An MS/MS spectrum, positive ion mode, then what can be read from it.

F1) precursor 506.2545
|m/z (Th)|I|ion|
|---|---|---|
|489.228|100|C30H33O6+ (loss of NH3)|
|506.254|21|C30H36NO6+ (precursor)|
|105.069|17|C8H9+|
|369.172|14|C25H23NO2+•|
|249.114|13|C17H15NO+•|
|383.146|4||
|119.049|4||
Annotation: Best ion formula, uncertain: C30H36NO6+. Estimated probability 0.57. Observed at 87 s.

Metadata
Source: Mus musculus
Material: lipid standards
Strain: C57BL/6
Run type: standard
Project: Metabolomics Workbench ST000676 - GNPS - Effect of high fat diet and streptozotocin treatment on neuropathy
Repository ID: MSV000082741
